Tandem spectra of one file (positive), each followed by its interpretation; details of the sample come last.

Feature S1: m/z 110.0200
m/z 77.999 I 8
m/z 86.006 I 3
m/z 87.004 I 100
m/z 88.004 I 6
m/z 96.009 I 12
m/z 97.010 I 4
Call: No confident match or formula. RT = 250 s

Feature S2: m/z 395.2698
m/z 59.061 I 23 <C2H7N2+>
m/z 95.086 I 17 <C7H11+>
m/z 101.071 I 77 <C4H9N2O+>
m/z 280.169 I 15 <C19H22NO+ (loss of C6H13NO)>
m/z 294.184 I 36 <C20H24NO+ (loss of C5H11NO)>
m/z 308.200 I 100 <C21H26NO+ (loss of C4H9NO)>
m/z 309.204 I 11
m/z 332.201 I 45 <C23H26NO+ (loss of C2H9NO)>
m/z 348.233 I 11 <C24H30NO+ (loss of CH5NO)>
m/z 350.212 I 84 <C23H28NO2+ (loss of C2H7N)>
m/z 351.215 I 11
m/z 376.229 I 24
m/z 377.231 I 19
m/z 378.244 I 35 <C25H32NO2+ (loss of NH3)>
Call: C25H35N2O2+; most likely C25H34N2O2 as [M+H]+. No structure assigned. (p = 0.75). RT = 252 s

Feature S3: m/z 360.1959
m/z 119.049 I 88 <C8H7O+>
m/z 133.065 I 100 <C9H9O+>
m/z 147.081 I 45 <C10H11O+>
m/z 184.076 I 15 <C12H10NO+ (loss of C12H16O)>
m/z 198.091 I 35 <C13H12NO+ (loss of C11H14O)>
m/z 212.107 I 22 <C14H14NO+ (loss of C10H12O)>
m/z 276.174 I 20 <C20H22N+ (loss of C4H4O2)>
m/z 290.153 I 17 <C20H20NO+ (loss of C4H6O)>
m/z 298.310 I 56
m/z 304.169 I 37 <C21H22NO+ (loss of C3H4O)>
m/z 318.185 I 96 <C22H24NO+ (loss of C2H2O)>
m/z 332.201 I 15 <C23H26NO+ (loss of CO)>
m/z 342.185 I 23 <C24H24NO+ (loss of H2O)>
m/z 360.195 I 77 <precursor>
Call: Ion formula C24H26NO2+; adduct and structure open. (p = 0.99). RT = 253 s

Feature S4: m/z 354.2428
m/z 74.097 I 28 <C4H12N+>
m/z 81.070 I 17 <C6H9+>
m/z 95.086 I 32 <C7H11+>
m/z 109.101 I 25 <C8H13+>
m/z 123.117 I 18 <C9H15+>
m/z 228.138 I 14 <C15H18NO+ (loss of C8H14O)>
m/z 296.200 I 22 <C20H26NO+ (loss of C3H6O)>
m/z 311.219 I 17
m/z 313.160 I 25
m/z 326.246 I 16
m/z 335.220 I 21
m/z 336.194 I 25
m/z 336.232 I 59 <C23H30NO+ (loss of H2O)>
m/z 354.242 I 100 <precursor>
Call: Tentative composition C23H32NO2+. (p = 0.84). RT = 254 s

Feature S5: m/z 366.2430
m/z 74.097 I 21 <C4H12N+>
m/z 95.086 I 22 <C7H11+>
m/z 131.086 I 15 <C10H11+>
m/z 145.101 I 19 <C11H13+>
m/z 160.076 I 17 <C10H10NO+>
m/z 174.092 I 16 <C11H12NO+ (loss of C13H20O)>
m/z 188.107 I 20 <C12H14NO+ (loss of C12H18O)>
m/z 202.123 I 20 <C13H16NO+ (loss of C11H16O)>
m/z 216.139 I 16 <C14H18NO+ (loss of C10H14O)>
m/z 308.200 I 18 <C21H26NO+ (loss of C3H6O)>
m/z 338.247 I 16 <C23H32NO+ (loss of CO)>
m/z 348.195 I 20
m/z 348.233 I 39 <C24H30NO+ (loss of H2O)>
m/z 366.243 I 100 <precursor>
Call: Tentative composition C24H32NO2+. (p = 0.84). RT = 255 s

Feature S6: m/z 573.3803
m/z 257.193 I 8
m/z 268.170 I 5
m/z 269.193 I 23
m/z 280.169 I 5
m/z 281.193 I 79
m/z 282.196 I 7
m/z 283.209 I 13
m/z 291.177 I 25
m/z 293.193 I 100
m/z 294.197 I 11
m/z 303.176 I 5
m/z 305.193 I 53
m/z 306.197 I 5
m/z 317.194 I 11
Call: No annotation. RT = 255 s

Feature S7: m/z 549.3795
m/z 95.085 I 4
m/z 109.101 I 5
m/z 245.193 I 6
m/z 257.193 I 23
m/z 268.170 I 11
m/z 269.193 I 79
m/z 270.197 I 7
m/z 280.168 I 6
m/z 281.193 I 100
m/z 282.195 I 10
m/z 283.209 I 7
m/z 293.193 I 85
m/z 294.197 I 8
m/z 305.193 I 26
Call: Not annotated. RT = 258 s

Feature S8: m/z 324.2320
m/z 81.070 I 6 <C6H9+>
m/z 95.086 I 4 <C7H11+>
m/z 107.086 I 5 <C8H11+>
m/z 149.133 I 7 <C11H17+ (loss of C11H13NO)>
m/z 163.148 I 12 <C12H19+ (loss of C10H11NO)>
m/z 174.091 I 7 <C11H12NO+ (loss of C11H18)>
m/z 200.107 I 6 <C13H14NO+ (loss of C9H16)>
m/z 214.123 I 6 <C14H16NO+ (loss of C8H14)>
m/z 254.154 I 7 <C17H20NO+ (loss of C5H10)>
m/z 268.169 I 7 <C18H22NO+ (loss of C4H8)>
m/z 282.185 I 15 <C19H24NO+ (loss of C3H6)>
m/z 283.210 I 10
m/z 306.221 I 5 <C22H28N+ (loss of H2O)>
m/z 324.232 I 100 <precursor>
Call: Ion formula C22H30NO+; adduct and structure open. (p = 0.95). RT = 259 s

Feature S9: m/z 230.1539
m/z 70.066 I 3 <C4H8N+ (loss of C11H12O)>
m/z 83.086 I 5 <C6H11+ (loss of C9H9NO)>
m/z 148.076 I 19 <C9H10NO+ (loss of C6H10)>
m/z 148.088 I 5 <C10H12O+•>
m/z 160.076 I 3 <C10H10NO+ (loss of C5H10)>
m/z 162.092 I 6 <C10H12NO+ (loss of C5H8)>
m/z 174.091 I 7 <C11H12NO+ (loss of C4H8)>
m/z 187.099 I 9 <C12H13NO+•>
m/z 188.107 I 13 <C12H14NO+ (loss of C3H6)>
m/z 189.114 I 4
m/z 198.092 I 2
m/z 201.115 I 9 <C13H15NO+•>
m/z 212.144 I 4 <C15H18N+ (loss of H2O)>
m/z 230.155 I 100 <precursor>
Call: Ion formula C15H20NO+; adduct and structure open. (p = 0.98). RT = 259 s

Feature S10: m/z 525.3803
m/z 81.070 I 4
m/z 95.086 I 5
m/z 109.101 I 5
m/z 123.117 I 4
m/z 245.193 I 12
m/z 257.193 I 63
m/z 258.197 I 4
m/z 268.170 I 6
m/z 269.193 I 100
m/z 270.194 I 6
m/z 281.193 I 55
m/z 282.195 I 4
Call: No annotation. RT = 260 s

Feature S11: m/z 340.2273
m/z 81.070 I 12 <C6H9+>
m/z 95.086 I 19 <C7H11+>
m/z 109.101 I 13 <C8H13+>
m/z 230.154 I 15 <C15H20NO+ (loss of C7H10O)>
m/z 242.154 I 13 <C16H20NO+ (loss of C6H10O)>
m/z 256.170 I 17 <C17H22NO+ (loss of C5H8O)>
m/z 270.185 I 48 <C18H24NO+ (loss of C4H6O)>
m/z 284.201 I 73 <C19H26NO+ (loss of C3H4O)>
m/z 294.221 I 11 <C21H28N+ (loss of CH2O2)>
m/z 295.208 I 33
m/z 298.216 I 72 <C20H28NO+ (loss of C2H2O)>
m/z 312.232 I 19 <C21H30NO+ (loss of CO)>
m/z 322.216 I 84 <C22H28NO+ (loss of H2O)>
m/z 340.228 I 100 <precursor>
Call: Ion formula C22H30NO2+; adduct and structure open. (p = 0.99). RT = 261 s

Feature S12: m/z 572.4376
m/z 57.070 I 20 <C4H9+>
m/z 71.086 I 24 <C5H11+>
m/z 85.101 I 24 <C6H13+>
m/z 89.060 I 100 <C4H9O2+>
m/z 133.086 I 51 <C6H13O3+>
m/z 177.112 I 16 <C8H17O4+>
m/z 278.154 I 8
m/z 281.194 I 11
m/z 283.209 I 9
m/z 291.178 I 26
m/z 293.193 I 21
m/z 295.209 I 15
m/z 303.177 I 18
m/z 305.193 I 13
Call: C28H62NO10+; most likely C28H58O10 as [M+NH4]+. No structure assigned. Class: Organooxygen compounds. (p = 0.94). RT = 263 s.
Chance of each structure for C28H58O10 [M+NH4]+: CCCCCCCCCCOCCOCCOCCOCCOCCOCCOCCOCCOCCO, p=0.53; CC(C)CCCCCCCOCCOCCOCCOCCOCCOCCOCCOCCOCCO, p=0.04; none of these, p=0.43

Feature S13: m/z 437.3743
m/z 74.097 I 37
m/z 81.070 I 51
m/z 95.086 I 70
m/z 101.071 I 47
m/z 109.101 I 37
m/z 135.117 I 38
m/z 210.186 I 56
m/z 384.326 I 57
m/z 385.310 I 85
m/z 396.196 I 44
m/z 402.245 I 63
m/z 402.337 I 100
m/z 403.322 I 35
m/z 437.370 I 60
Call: Unassigned. RT = 263 s

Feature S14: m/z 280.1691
m/z 146.060 I 3
m/z 146.096 I 5 <C10H12N+ (loss of C9H10O)>
m/z 160.076 I 19 <C10H10NO+ (loss of C9H12)>
m/z 160.112 I 12 <C11H14N+ (loss of C8H8O)>
m/z 170.097 I 4 <C12H12N+ (loss of C7H10O)>
m/z 174.091 I 76 <C11H12NO+ (loss of C8H10)>
m/z 175.095 I 3
m/z 188.107 I 100 <C12H14NO+ (loss of C7H8)>
m/z 189.111 I 6
m/z 202.123 I 4 <C13H16NO+ (loss of C6H6)>
m/z 231.211 I 3
m/z 251.130 I 8
m/z 252.175 I 5 <C18H22N+ (loss of CO)>
m/z 280.169 I 54 <precursor>
Call: Ion formula C19H22NO+; adduct and structure open. (p = 1.00). RT = 264 s

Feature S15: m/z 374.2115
m/z 87.044 I 72 <C4H7O2+>
m/z 119.049 I 64 <C8H7O+>
m/z 133.065 I 71 <C9H9O+>
m/z 147.081 I 47 <C10H11O+>
m/z 161.096 I 17 <C11H13O+>
m/z 198.091 I 26 <C13H12NO+ (loss of C12H16O)>
m/z 212.107 I 18 <C14H14NO+ (loss of C11H14O)>
m/z 304.169 I 26 <C21H22NO+ (loss of C4H6O)>
m/z 318.185 I 32 <C22H24NO+ (loss of C3H4O)>
m/z 329.193 I 17
m/z 332.201 I 76 <C23H26NO+ (loss of C2H2O)>
m/z 346.217 I 19 <C24H28NO+ (loss of CO)>
m/z 356.201 I 31 <C25H26NO+ (loss of H2O)>
m/z 374.211 I 100 <precursor>
Call: Tentative composition C25H28NO2+. (p = 0.83). RT = 265 s

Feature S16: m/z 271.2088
m/z 57.070 I 4 <C4H9+>
m/z 62.990 I 3 <CH3OS+>
m/z 69.070 I 11 <C5H9+>
m/z 77.006 I 9 <C2H5OS+ (loss of C14H26)>
m/z 81.070 I 8 <C6H9+ (loss of C10H22OS)>
m/z 83.086 I 10 <C6H11+ (loss of C10H20OS)>
m/z 91.021 I 3 <C3H7OS+ (loss of C13H24)>
m/z 95.086 I 12 <C7H11+ (loss of C9H20OS)>
m/z 97.101 I 8 <C7H13+ (loss of C9H18OS)>
m/z 109.101 I 9 <C8H13+ (loss of C8H18OS)>
m/z 111.117 I 6 <C8H15+ (loss of C8H16OS)>
m/z 123.117 I 7 <C9H15+ (loss of C7H16OS)>
m/z 137.133 I 4 <C10H17+ (loss of C6H14OS)>
m/z 271.209 I 100 <precursor>
Call: Ion formula C16H31OS+; adduct and structure open. (p = 0.95). RT = 267 s

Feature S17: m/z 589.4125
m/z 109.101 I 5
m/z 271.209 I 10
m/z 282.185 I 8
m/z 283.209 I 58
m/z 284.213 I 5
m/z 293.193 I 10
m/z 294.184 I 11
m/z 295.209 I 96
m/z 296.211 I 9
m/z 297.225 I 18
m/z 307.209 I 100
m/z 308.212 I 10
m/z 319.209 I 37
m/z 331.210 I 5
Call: No annotation. RT = 270 s

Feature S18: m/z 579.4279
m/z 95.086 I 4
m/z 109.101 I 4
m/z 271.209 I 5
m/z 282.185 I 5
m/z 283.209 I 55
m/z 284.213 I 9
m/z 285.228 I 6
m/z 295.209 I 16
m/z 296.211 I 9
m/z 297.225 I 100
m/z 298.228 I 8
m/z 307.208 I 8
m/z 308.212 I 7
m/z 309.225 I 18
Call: Not annotated. RT = 271 s

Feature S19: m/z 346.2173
m/z 145.101 I 5 <C11H13+>
m/z 159.117 I 7 <C12H15+ (loss of C12H13NO)>
m/z 171.117 I 5 <C13H15+ (loss of C11H13NO)>
m/z 173.133 I 5 <C13H17+ (loss of C11H11NO)>
m/z 185.132 I 8 <C14H17+ (loss of C10H11NO)>
m/z 199.148 I 5 <C15H19+ (loss of C9H9NO)>
m/z 286.158 I 5 <C21H20N+ (loss of C3H8O)>
m/z 304.169 I 5 <C21H22NO+ (loss of C3H6)>
m/z 305.191 I 56 <C22H25O+ (loss of C2H3N)>
m/z 306.193 I 5
m/z 318.185 I 6 <C22H24NO+ (loss of C2H4)>
m/z 328.169 I 5
m/z 328.206 I 19 <C24H26N+ (loss of H2O)>
m/z 346.217 I 100 <precursor>
Call: Tentative composition C24H28NO+. Another ion of the same compound would help confirm this. (p = 0.79). RT = 272 s

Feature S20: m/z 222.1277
m/z 180.081 I 31 <C13H10N+ (loss of C3H6)>
m/z 181.085 I 2
m/z 194.096 I 11 <C14H12N+ (loss of C2H4)>
m/z 207.104 I 6 <C15H13N+•>
m/z 208.111 I 1
m/z 222.128 I 100 <precursor>
Call: C16H16N+; most likely C16H15N as [M+H]+. No structure assigned. Class: Indoles and derivatives. (p = 0.92). RT = 275 s.
Chance of each structure for C16H15N [M+H]+: 2,3,4,11-tetrahydro-1H-benzo[a]carbazole, c1ccc2c(c1)[nH]c1c3c(ccc12)CCCC3, p=0.07; 7,8,9,10-tetrahydro-5H-benzo[b]carbazole, c1ccc2c(c1)[nH]c1cc3c(cc12)CCCC3, p=0.06; CC1CCc2ccc3c([nH]c4ccccc43)c21 (in silico), p=0.04; CC1CCn2c3ccccc3c3cccc1c32 (in silico), p=0.03; none of these, p=0.80

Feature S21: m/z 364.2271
m/z 109.101 I 6 <C8H13+>
m/z 252.138 I 8 <C17H18NO+ (loss of C7H12O)>
m/z 266.154 I 25 <C18H20NO+ (loss of C6H10O)>
m/z 280.169 I 58 <C19H22NO+ (loss of C5H8O)>
m/z 294.185 I 100 <C20H24NO+ (loss of C4H6O)>
m/z 295.188 I 9
m/z 308.200 I 97 <C21H26NO+ (loss of C3H4O)>
m/z 309.204 I 11
m/z 319.209 I 13
m/z 322.216 I 98 <C22H28NO+ (loss of C2H2O)>
m/z 323.219 I 13
m/z 336.232 I 18 <C23H30NO+ (loss of CO)>
m/z 346.217 I 26 <C24H28NO+ (loss of H2O)>
m/z 364.226 I 61 <precursor>
Call: Ion formula C24H30NO2+; adduct and structure open. (p = 0.99). RT = 275 s

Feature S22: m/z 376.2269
m/z 95.085 I 10 <C7H11+>
m/z 109.101 I 8 <C8H13+>
m/z 198.091 I 7 <C13H12NO+ (loss of C12H18O)>
m/z 278.154 I 9 <C19H20NO+ (loss of C6H10O)>
m/z 292.169 I 10 <C20H22NO+ (loss of C5H8O)>
m/z 306.185 I 27 <C21H24NO+ (loss of C4H6O)>
m/z 320.201 I 66 <C22H26NO+ (loss of C3H4O)>
m/z 330.220 I 8
m/z 331.208 I 8
m/z 334.216 I 100 <C23H28NO+ (loss of C2H2O)>
m/z 335.220 I 10
m/z 348.232 I 20 <C24H30NO+ (loss of CO)>
m/z 358.217 I 31 <C25H28NO+ (loss of H2O)>
m/z 376.226 I 100 <precursor>
Call: Ion formula C25H30NO2+; adduct and structure open. (p = 0.98). RT = 276 s

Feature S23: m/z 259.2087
m/z 55.055 I 7 <C4H7+>
m/z 57.070 I 11 <C4H9+>
m/z 62.990 I 5 <CH3OS+ (loss of C14H28)>
m/z 69.070 I 19 <C5H9+ (loss of C10H22OS)>
m/z 71.086 I 9 <C5H11+ (loss of C10H20OS)>
m/z 77.006 I 14 <C2H5OS+ (loss of C13H26)>
m/z 83.086 I 15 <C6H11+ (loss of C9H20OS)>
m/z 85.101 I 5 <C6H13+ (loss of C9H18OS)>
m/z 87.026 I 4 <C4H7S+ (loss of C11H24O)>
m/z 91.021 I 5 <C3H7OS+ (loss of C12H24)>
m/z 95.086 I 4 <C7H11+ (loss of C8H20OS)>
m/z 97.101 I 13 <C7H13+ (loss of C8H18OS)>
m/z 111.117 I 5 <C8H15+ (loss of C7H16OS)>
m/z 259.209 I 100 <precursor>
Call: Tentative composition C15H31OS+. (p = 0.59). RT = 277 s

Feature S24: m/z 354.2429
m/z 81.070 I 18 <C6H9+>
m/z 95.086 I 22 <C7H11+>
m/z 109.101 I 18 <C8H13+>
m/z 244.169 I 15 <C16H22NO+ (loss of C7H10O)>
m/z 256.169 I 27 <C17H22NO+ (loss of C6H10O)>
m/z 270.185 I 27 <C18H24NO+ (loss of C5H8O)>
m/z 284.200 I 50 <C19H26NO+ (loss of C4H6O)>
m/z 298.216 I 46 <C20H28NO+ (loss of C3H4O)>
m/z 309.224 I 24
m/z 312.231 I 61 <C21H30NO+ (loss of C2H2O)>
m/z 326.247 I 18 <C22H32NO+ (loss of CO)>
m/z 336.171 I 17
m/z 336.232 I 89 <C23H30NO+ (loss of H2O)>
m/z 354.243 I 100 <precursor>
Call: Ion formula C23H32NO2+; adduct and structure open. (p = 1.00). RT = 277 s

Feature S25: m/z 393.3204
m/z 57.070 I 24 <C4H9+>
m/z 71.086 I 18 <C5H11+>
m/z 85.101 I 16 <C6H13+>
m/z 89.060 I 100
m/z 95.086 I 5 <C7H11+>
m/z 107.070 I 3
m/z 133.086 I 46
m/z 151.097 I 4 <C6H15O4+>
m/z 177.112 I 6
m/z 195.123 I 4
m/z 239.149 I 16 <C10H23O6+ (loss of C11H22)>
Call: Ion formula C21H45O6+; adduct and structure open. Class: Organooxygen compounds. (p = 1.00). RT = 278 s

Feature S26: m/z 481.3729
m/z 57.070 I 29 <C4H9+>
m/z 71.086 I 24 <C5H11+>
m/z 73.065 I 7 <C4H9O+>
m/z 85.101 I 22 <C6H13+>
m/z 87.044 I 3
m/z 89.060 I 100 <C4H9O2+>
m/z 117.091 I 4
m/z 133.086 I 41 <C6H13O3+>
m/z 177.112 I 9 <C8H17O4+>
Call: Ion formula C25H53O8+; adduct and structure open. Class: Organooxygen compounds. (p = 0.98). RT = 279 s

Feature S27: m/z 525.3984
m/z 57.070 I 24 <C4H9+>
m/z 71.086 I 20 <C5H11+>
m/z 73.065 I 6 <C4H9O+>
m/z 85.101 I 19 <C6H13+>
m/z 87.044 I 5 <C4H7O2+>
m/z 89.060 I 100 <C4H9O2+>
m/z 99.117 I 4
m/z 117.091 I 6 <C6H13O2+>
m/z 133.086 I 47 <C6H13O3+>
m/z 177.112 I 11 <C8H17O4+>
m/z 227.201 I 4 <C14H27O2+>
m/z 447.347 I 4
Call: C27H57O9+; most likely C27H56O9 as [M+H]+. No structure assigned. Class: Organooxygen compounds. (p = 0.99). RT = 279 s.
Chance of each structure for C27H56O9 [M+H]+: CCCCCCCCCCCOCCOCCOCCOCCOCCOCCOCCOCCO, p=0.43; none of these, p=0.57

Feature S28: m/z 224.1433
m/z 181.089 I 1
m/z 182.096 I 4 <C13H12N+ (loss of C3H6)>
m/z 194.096 I 2 <C14H12N+ (loss of C2H6)>
m/z 195.104 I 13 <C14H13N+•>
m/z 196.112 I 16 <C14H14N+ (loss of C2H4)>
m/z 197.115 I 1
m/z 208.112 I 1
m/z 209.120 I 33 <C15H15N+•>
m/z 210.123 I 2
m/z 224.143 I 100 <precursor>
Call: C16H18N+; most likely C16H17N as [M+H]+. No structure assigned. (p = 0.93). RT = 280 s

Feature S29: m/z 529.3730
m/z 57.070 I 19 <C4H9+>
m/z 71.086 I 39 <C5H11+>
m/z 85.101 I 23 <C6H13+>
m/z 87.044 I 11 <C4H7O2+>
m/z 89.060 I 100
m/z 121.065 I 44 <C8H9O+>
m/z 133.086 I 62
m/z 147.080 I 12 <C10H11O+>
m/z 165.091 I 25 <C10H13O2+>
m/z 177.112 I 13
m/z 209.117 I 10 <C12H17O3+>
m/z 247.206 I 22 <C17H27O+>
m/z 291.231 I 25 <C19H31O2+>
m/z 447.347 I 6 <C28H47O4+ (loss of CH6O4)>
Call: C29H53O8+; most likely C29H52O8 as [M+H]+. No structure assigned. (p = 0.97). RT = 286 s.
Chance of each structure for C29H52O8 [M+H]+: CCCCCCCCCc1ccc(OCCOCCOCCOCCOCCOCCOCCO)cc1, p=0.43; CCCCCCC(C)(C)c1ccc(OCCOCCOCCOCCOCCOCCOCCO)cc1, p=0.05; CCCCCCCCCc1ccccc1OCCOCCOCCOCCOCCOCCOCCO, p=0.03; none of these, p=0.49

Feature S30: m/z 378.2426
m/z 59.061 I 11
m/z 109.101 I 12 <C8H13+>
m/z 266.154 I 17 <C18H20NO+ (loss of C7H12O)>
m/z 280.169 I 32 <C19H22NO+ (loss of C6H10O)>
m/z 294.185 I 74 <C20H24NO+ (loss of C5H8O)>
m/z 308.200 I 100 <C21H26NO+ (loss of C4H6O)>
m/z 309.203 I 10
m/z 322.216 I 79 <C22H28NO+ (loss of C3H4O)>
m/z 333.225 I 17
m/z 336.232 I 90 <C23H30NO+ (loss of C2H2O)>
m/z 337.235 I 12
m/z 350.248 I 27 <C24H32NO+ (loss of CO)>
m/z 360.233 I 43 <C25H30NO+ (loss of H2O)>
m/z 378.242 I 95 <precursor>
Call: Ion formula C25H32NO2+; adduct and structure open. (p = 0.97). RT = 287 s

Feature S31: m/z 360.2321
m/z 81.070 I 4 <C6H9+>
m/z 95.086 I 4 <C7H11+>
m/z 119.086 I 5 <C9H11+>
m/z 149.133 I 5 <C11H17+>
m/z 159.117 I 4 <C12H15+>
m/z 171.117 I 4 <C13H15+ (loss of C12H15NO)>
m/z 185.133 I 5 <C14H17+ (loss of C11H13NO)>
m/z 300.174 I 4 <C22H22N+ (loss of C3H8O)>
m/z 318.187 I 4
m/z 319.207 I 52 <C23H27O+ (loss of C2H3N)>
m/z 320.210 I 5
m/z 332.200 I 5 <C23H26NO+ (loss of C2H4)>
m/z 342.222 I 10 <C25H28N+ (loss of H2O)>
m/z 360.233 I 100 <precursor>
Call: Tentative composition C25H30NO+. (p = 0.81) Co-elutes with S30, which gives this ion as a fragment: possibly formed in the source. RT = 287 s

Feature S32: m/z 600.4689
m/z 89.060 I 100 <C4H9O2+>
m/z 133.086 I 69 <C6H13O3+>
m/z 177.112 I 26 <C8H17O4+>
m/z 290.248 I 55 <C19H32NO+>
m/z 297.223 I 23 <C21H29O+>
m/z 299.240 I 25
m/z 302.247 I 44 <C20H32NO+>
m/z 304.169 I 26
m/z 304.262 I 33
m/z 309.226 I 15
m/z 311.240 I 55
m/z 316.264 I 27 <C21H34NO+>
m/z 323.241 I 15
m/z 415.255 I 19 <C18H39O10+ (loss of C12H27N)>
Call: Ion formula C30H66NO10+; adduct and structure open. Class: Organooxygen compounds. (p = 0.99). RT = 290 s

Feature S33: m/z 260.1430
m/z 231.104 I 11 <C17H13N+•>
m/z 232.112 I 4 <C17H14N+ (loss of C2H4)>
m/z 244.112 I 5 <C18H14N+ (loss of CH4)>
m/z 245.120 I 52 <C18H15N+•>
m/z 246.123 I 4
m/z 260.143 I 100 <precursor>
Call: C19H18N+; most likely C19H17N as [M+H]+. No structure assigned. (p = 0.98). RT = 291 s

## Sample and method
Source given for the study: environmental samples
Mass spectrometer: Q Exactive
Preparation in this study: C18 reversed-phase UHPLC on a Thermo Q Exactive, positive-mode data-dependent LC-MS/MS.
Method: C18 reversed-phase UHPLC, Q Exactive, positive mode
Dataset: EMP 500 Metabolomics
Repository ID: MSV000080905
